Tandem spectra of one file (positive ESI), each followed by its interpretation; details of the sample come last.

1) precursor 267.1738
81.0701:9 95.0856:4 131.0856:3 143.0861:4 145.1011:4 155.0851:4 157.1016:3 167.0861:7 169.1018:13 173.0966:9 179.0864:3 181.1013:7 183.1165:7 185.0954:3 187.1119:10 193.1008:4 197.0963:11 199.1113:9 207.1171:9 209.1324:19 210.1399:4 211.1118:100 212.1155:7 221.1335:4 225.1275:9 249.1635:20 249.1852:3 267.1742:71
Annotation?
The ion is C19H23O+. Observed at 4.0 min.
Peak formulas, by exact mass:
- 81.0701 C6H9+
- 95.0856 C7H11+
- 145.1011 C11H13+
- 167.0861 C13H11+
- 169.1018 C13H13+ (loss of C6H10O)
- 173.0966 C12H13O+ (loss of C7H10)
- 181.1013 C14H13+ (loss of C5H10O)
- 183.1165 C14H15+ (loss of C5H8O)
- 187.1119 C13H15O+ (loss of C6H8)
- 193.1008 C15H13+ (loss of C4H10O)
- 197.0963 C14H13O+ (loss of C5H10)
- 199.1113 C14H15O+ (loss of C5H8)
- 207.1171 C16H15+ (loss of C3H8O)
- 209.1324 C16H17+ (loss of C3H6O)
- 211.1118 C15H15O+ (loss of C4H8)
- 221.1335 C17H17+ (loss of C2H6O)
- 225.1275 C16H17O+ (loss of C3H6)
- 249.1635 C19H21+ (loss of H2O)
- 267.1742 C19H23O+ precursor

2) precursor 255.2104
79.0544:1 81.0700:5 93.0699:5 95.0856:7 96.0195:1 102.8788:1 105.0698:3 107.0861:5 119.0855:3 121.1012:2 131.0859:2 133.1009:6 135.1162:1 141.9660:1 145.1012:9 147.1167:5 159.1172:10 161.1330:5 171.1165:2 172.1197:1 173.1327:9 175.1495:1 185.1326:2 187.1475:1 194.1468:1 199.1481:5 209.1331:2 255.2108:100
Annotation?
The ion is C19H27+. Observed at 4.5 min.
Peak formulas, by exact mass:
- 79.0544 C6H7+
- 81.0700 C6H9+
- 93.0699 C7H9+
- 95.0856 C7H11+
- 105.0698 C8H9+
- 107.0861 C8H11+
- 119.0855 C9H11+
- 121.1012 C9H13+
- 131.0859 C10H11+
- 133.1009 C10H13+
- 135.1162 C10H15+
- 145.1012 C11H13+
- 147.1167 C11H15+
- 159.1172 C12H15+ (loss of C7H12)
- 161.1330 C12H17+ (loss of C7H10)
- 171.1165 C13H15+ (loss of C6H12)
- 173.1327 C13H17+ (loss of C6H10)
- 185.1326 C14H17+ (loss of C5H10)
- 187.1475 C14H19+ (loss of C5H8)
- 199.1481 C15H19+ (loss of C4H8)
- 255.2108 C19H27+ precursor

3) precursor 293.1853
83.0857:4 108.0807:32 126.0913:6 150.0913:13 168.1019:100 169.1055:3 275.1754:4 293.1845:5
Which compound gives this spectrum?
The ion is C16H25N2O3+. Observed at 4.9 min.
Peak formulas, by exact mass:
- 108.0807 C7H10N+
- 126.0913 C7H12NO+
- 150.0913 C9H12NO+
- 168.1019 C9H14NO2+
- 275.1754 C16H23N2O2+ (loss of H2O)
- 293.1845 C16H25N2O3+ precursor

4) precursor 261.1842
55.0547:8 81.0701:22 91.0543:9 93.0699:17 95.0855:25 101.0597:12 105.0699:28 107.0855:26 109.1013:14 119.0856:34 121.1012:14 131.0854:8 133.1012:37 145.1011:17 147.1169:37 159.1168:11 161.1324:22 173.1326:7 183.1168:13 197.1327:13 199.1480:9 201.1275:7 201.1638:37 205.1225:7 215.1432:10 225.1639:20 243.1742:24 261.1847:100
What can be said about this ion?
The ion is C17H25O2+. Observed at 5.1 min.
Peak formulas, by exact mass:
- 55.0547 C4H7+
- 81.0701 C6H9+
- 91.0543 C7H7+
- 93.0699 C7H9+
- 95.0855 C7H11+
- 101.0597 C5H9O2+
- 105.0699 C8H9+
- 107.0855 C8H11+
- 109.1013 C8H13+
- 119.0856 C9H11+
- 121.1012 C9H13+
- 131.0854 C10H11+
- 133.1012 C10H13+
- 145.1011 C11H13+
- 147.1169 C11H15+
- 159.1168 C12H15+
- 161.1324 C12H17+
- 173.1326 C13H17+ (loss of C4H8O2)
- 183.1168 C14H15+ (loss of C3H10O2)
- 197.1327 C15H17+ (loss of C2H8O2)
- 199.1480 C15H19+ (loss of C2H6O2)
- 201.1275 C14H17O+ (loss of C3H8O)
- 201.1638 C15H21+ (loss of C2H4O2)
- 205.1225 C13H17O2+ (loss of C4H8)
- 215.1432 C15H19O+ (loss of C2H6O)
- 225.1639 C17H21+ (loss of 2 H2O)
- 243.1742 C17H23O+ (loss of H2O)
- 261.1847 C17H25O2+ precursor

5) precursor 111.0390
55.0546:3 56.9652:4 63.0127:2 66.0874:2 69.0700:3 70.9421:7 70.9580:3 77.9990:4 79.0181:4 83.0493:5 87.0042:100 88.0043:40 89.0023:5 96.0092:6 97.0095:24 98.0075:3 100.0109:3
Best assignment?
No annotation. Observed at 5.5 min.

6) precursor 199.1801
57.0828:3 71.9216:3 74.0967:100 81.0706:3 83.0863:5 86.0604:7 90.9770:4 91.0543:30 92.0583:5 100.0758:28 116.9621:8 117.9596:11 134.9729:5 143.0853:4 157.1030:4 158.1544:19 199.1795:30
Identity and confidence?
Likely formula C11H22N2O ([M+H]+, ion C11H23N2O+). Observed at 5.5 min.
Peak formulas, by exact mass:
- 74.0967 C4H12N+
- 83.0863 C6H11+
- 86.0604 C4H8NO+
- 91.0543 C7H7+
- 100.0758 C5H10NO+ (loss of C6H13N)
- 158.1544 C9H20NO+ (loss of C2H3N)
- 199.1795 C11H23N2O+ precursor
Candidates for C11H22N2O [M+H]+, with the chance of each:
- 0.38 3-cyclohexyl-1,1-diethylurea, CCN(CC)C(=O)NC1CCCCC1
- 0.62 something else

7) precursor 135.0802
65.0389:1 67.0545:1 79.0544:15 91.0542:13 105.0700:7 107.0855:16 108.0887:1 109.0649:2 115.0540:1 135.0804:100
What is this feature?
The ion is C9H11O+. Class: Benzene and substituted derivatives. Observed at 5.5 min.
Peak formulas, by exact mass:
- 65.0389 C5H5+ (loss of C4H6O)
- 67.0545 C5H7+ (loss of C4H4O)
- 79.0544 C6H7+ (loss of C3H4O)
- 91.0542 C7H7+ (loss of C2H4O)
- 105.0700 C8H9+ (loss of CH2O)
- 107.0855 C8H11+ (loss of CO)
- 109.0649 C7H9O+ (loss of C2H2)
- 135.0804 C9H11O+ precursor

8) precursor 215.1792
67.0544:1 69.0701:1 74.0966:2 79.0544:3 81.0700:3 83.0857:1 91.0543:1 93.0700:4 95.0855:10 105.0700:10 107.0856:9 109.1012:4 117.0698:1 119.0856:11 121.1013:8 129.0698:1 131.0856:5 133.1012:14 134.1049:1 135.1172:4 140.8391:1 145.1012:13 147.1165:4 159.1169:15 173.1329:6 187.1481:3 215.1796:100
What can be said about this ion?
The ion is C16H23+. Observed at 5.7 min.
Peak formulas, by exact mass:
- 67.0544 C5H7+
- 69.0701 C5H9+
- 79.0544 C6H7+
- 81.0700 C6H9+
- 83.0857 C6H11+
- 91.0543 C7H7+
- 93.0700 C7H9+
- 95.0855 C7H11+
- 105.0700 C8H9+
- 107.0856 C8H11+
- 109.1012 C8H13+
- 117.0698 C9H9+ (loss of C7H14)
- 119.0856 C9H11+ (loss of C7H12)
- 121.1013 C9H13+ (loss of C7H10)
- 129.0698 C10H9+ (loss of C6H14)
- 131.0856 C10H11+ (loss of C6H12)
- 133.1012 C10H13+ (loss of C6H10)
- 135.1172 C10H15+ (loss of C6H8)
- 145.1012 C11H13+ (loss of C5H10)
- 147.1165 C11H15+ (loss of C5H8)
- 159.1169 C12H15+ (loss of C4H8)
- 173.1329 C13H17+ (loss of C3H6)
- 187.1481 C14H19+ (loss of C2H4)
- 215.1796 C16H23+ precursor

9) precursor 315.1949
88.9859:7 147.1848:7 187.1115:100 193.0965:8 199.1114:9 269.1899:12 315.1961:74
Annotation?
The ion is C20H27O3+. Class: Prenol lipids. Observed at 6.0 min.
Peak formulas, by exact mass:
- 187.1115 C13H15O+
- 199.1114 C14H15O+
- 269.1899 C19H25O+ (loss of CH2O2)
- 315.1961 C20H27O3+ precursor

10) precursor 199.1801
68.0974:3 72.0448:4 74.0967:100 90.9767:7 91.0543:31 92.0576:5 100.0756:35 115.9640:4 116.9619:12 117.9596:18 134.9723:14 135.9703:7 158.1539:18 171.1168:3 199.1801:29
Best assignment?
Likely formula C11H22N2O ([M+H]+, ion C11H23N2O+). Observed at 6.0 min.
Peak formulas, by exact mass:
- 72.0448 C3H6NO+
- 74.0967 C4H12N+
- 91.0543 C7H7+
- 100.0756 C5H10NO+ (loss of C6H13N)
- 158.1539 C9H20NO+ (loss of C2H3N)
- 199.1801 C11H23N2O+ precursor
Candidates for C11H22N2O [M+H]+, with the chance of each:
- 0.38 3-cyclohexyl-1,1-diethylurea, CCN(CC)C(=O)NC1CCCCC1
- 0.62 something else

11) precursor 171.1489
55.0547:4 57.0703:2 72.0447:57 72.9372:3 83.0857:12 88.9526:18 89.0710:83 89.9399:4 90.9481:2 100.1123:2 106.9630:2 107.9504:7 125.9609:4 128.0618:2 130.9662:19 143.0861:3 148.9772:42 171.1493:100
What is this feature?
The ion is C9H19N2O+. Observed at 6.1 min.
Peak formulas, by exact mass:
- 55.0547 C4H7+
- 72.0447 C3H6NO+ (loss of C6H13N)
- 83.0857 C6H11+ (loss of C3H8N2O)
- 89.0710 C3H9N2O+ (loss of C6H10)
- 171.1493 C9H19N2O+ precursor
Candidates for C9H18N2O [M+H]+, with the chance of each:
- 0.38 3-Cyclohexyl-1,1-dimethylurea, CN(C)C(=O)NC1CCCCC1
- 0.62 something else

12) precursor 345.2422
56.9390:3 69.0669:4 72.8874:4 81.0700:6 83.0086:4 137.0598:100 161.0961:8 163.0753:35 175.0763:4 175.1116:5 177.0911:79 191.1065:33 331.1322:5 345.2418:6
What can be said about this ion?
The ion is C22H33O3+. Observed at 6.5 min.
Peak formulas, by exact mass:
- 81.0700 C6H9+
- 137.0598 C8H9O2+
- 161.0961 C11H13O+
- 163.0753 C10H11O2+
- 175.0763 C11H11O2+
- 175.1116 C12H15O+
- 177.0911 C11H13O2+
- 191.1065 C12H15O2+
- 345.2418 C22H33O3+ precursor

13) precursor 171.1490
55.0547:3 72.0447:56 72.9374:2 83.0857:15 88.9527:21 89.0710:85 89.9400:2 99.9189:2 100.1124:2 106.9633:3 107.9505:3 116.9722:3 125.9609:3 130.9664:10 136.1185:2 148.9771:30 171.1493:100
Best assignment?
The ion is C9H19N2O+. Observed at 6.6 min.
Peak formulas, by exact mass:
- 72.0447 C3H6NO+ (loss of C6H13N)
- 83.0857 C6H11+ (loss of C3H8N2O)
- 89.0710 C3H9N2O+ (loss of C6H10)
- 171.1493 C9H19N2O+ precursor
Candidates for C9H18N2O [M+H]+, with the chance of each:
- 0.38 3-Cyclohexyl-1,1-dimethylurea, CN(C)C(=O)NC1CCCCC1
- 0.62 something else

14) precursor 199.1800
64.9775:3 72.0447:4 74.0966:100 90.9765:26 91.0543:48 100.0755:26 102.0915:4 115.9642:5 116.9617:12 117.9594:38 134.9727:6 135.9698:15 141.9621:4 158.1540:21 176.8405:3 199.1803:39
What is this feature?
Likely formula C11H22N2O ([M+H]+, ion C11H23N2O+). Class: Organic carbonic acids and derivatives. Observed at 6.6 min.
Peak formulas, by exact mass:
- 74.0966 C4H12N+
- 91.0543 C7H7+
- 100.0755 C5H10NO+ (loss of C6H13N)
- 158.1540 C9H20NO+ (loss of C2H3N)
- 199.1803 C11H23N2O+ precursor
Candidates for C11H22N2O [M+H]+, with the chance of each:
- 0.38 3-cyclohexyl-1,1-diethylurea, CCN(CC)C(=O)NC1CCCCC1
- 0.62 something else

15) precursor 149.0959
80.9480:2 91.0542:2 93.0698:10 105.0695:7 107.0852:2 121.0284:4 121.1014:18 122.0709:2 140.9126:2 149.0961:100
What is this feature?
The ion is C10H13O+. Observed at 6.7 min.
Peak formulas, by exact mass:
- 91.0542 C7H7+ (loss of C3H6O)
- 93.0698 C7H9+ (loss of C3H4O)
- 105.0695 C8H9+ (loss of C2H4O)
- 107.0852 C8H11+ (loss of C2H2O)
- 121.1014 C9H13+ (loss of CO)
- 149.0961 C10H13O+ precursor
Candidates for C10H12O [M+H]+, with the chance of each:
- 0.09 Mesitaldehyde, Cc1cc(C)c(C=O)c(C)c1
- 0.03 Cuminaldehyde, CC(C)c1ccc(C=O)cc1
- 0.03 2,4,5-trimethylbenzaldehyde, Cc1cc(C)c(C=O)cc1C
- 0.85 something else

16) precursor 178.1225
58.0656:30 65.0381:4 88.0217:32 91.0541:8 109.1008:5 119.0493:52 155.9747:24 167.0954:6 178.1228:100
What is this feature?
The ion is C11H16NO+. Observed at 7.1 min.
Peak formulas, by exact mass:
- 58.0656 C3H8N+
- 65.0381 C5H5+
- 91.0541 C7H7+ (loss of C4H9NO)
- 109.1008 C8H13+ (loss of C3H3NO)
- 119.0493 C8H7O+ (loss of C3H9N)
- 178.1228 C11H16NO+ precursor
Candidates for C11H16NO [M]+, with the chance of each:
- 0.23 trimethyl(phenacyl)azanium, C[N+](C)(C)CC(=O)c1ccccc1
- 0.18 (3-formylphenyl)methyl-trimethylazanium, C[N+](C)(C)Cc1cccc(C=O)c1
- 0.17 (2-formylphenyl)methyl-trimethylazanium, C[N+](C)(C)Cc1ccccc1C=O
- 0.04 (4-formylphenyl)methyl-trimethylazanium, C[N+](C)(C)Cc1ccc(C=O)cc1
- 0.38 something else

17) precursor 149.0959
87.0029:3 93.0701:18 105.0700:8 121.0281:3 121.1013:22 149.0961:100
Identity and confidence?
The ion is C10H13O+. Observed at 7.4 min.
Peak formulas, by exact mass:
- 93.0701 C7H9+ (loss of C3H4O)
- 105.0700 C8H9+ (loss of C2H4O)
- 121.1013 C9H13+ (loss of CO)
- 149.0961 C10H13O+ precursor
Candidates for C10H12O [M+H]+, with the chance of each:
- 0.17 Mesitaldehyde, Cc1cc(C)c(C=O)c(C)c1
- 0.83 something else

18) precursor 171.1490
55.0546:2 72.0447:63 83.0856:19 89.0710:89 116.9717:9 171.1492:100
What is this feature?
Likely formula C9H18N2O ([M+H]+, ion C9H19N2O+). Observed at 9.8 min.
Peak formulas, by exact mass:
- 72.0447 C3H6NO+ (loss of C6H13N)
- 83.0856 C6H11+ (loss of C3H8N2O)
- 89.0710 C3H9N2O+ (loss of C6H10)
- 171.1492 C9H19N2O+ precursor
Candidates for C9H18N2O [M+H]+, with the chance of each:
- 0.28 3-Cyclohexyl-1,1-dimethylurea, CN(C)C(=O)NC1CCCCC1
- 0.72 something else

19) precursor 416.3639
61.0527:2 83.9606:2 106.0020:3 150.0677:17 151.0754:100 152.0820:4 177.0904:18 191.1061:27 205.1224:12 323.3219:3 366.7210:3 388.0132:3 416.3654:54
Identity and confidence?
Not annotated. Observed at 9.9 min.

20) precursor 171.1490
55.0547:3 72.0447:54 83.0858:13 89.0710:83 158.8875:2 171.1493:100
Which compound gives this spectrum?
Likely formula C9H18N2O ([M+H]+, ion C9H19N2O+). Observed at 10.3 min.
Peak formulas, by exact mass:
- 72.0447 C3H6NO+ (loss of C6H13N)
- 83.0858 C6H11+ (loss of C3H8N2O)
- 89.0710 C3H9N2O+ (loss of C6H10)
- 171.1493 C9H19N2O+ precursor
Candidates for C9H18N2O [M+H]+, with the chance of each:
- 0.28 3-Cyclohexyl-1,1-dimethylurea, CN(C)C(=O)NC1CCCCC1
- 0.72 something else

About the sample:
Sample origin: Rattus norvegicus
Instrument: Q Exactive
Preparation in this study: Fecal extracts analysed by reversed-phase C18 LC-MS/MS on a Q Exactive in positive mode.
Sample metadata: treatment: control diet; setting: normal light-dark cycle; material: feces
Data set: ONR Primary - Rat - fecal
Tags: ONR, Stool, metabolomics, sleep, GNPS
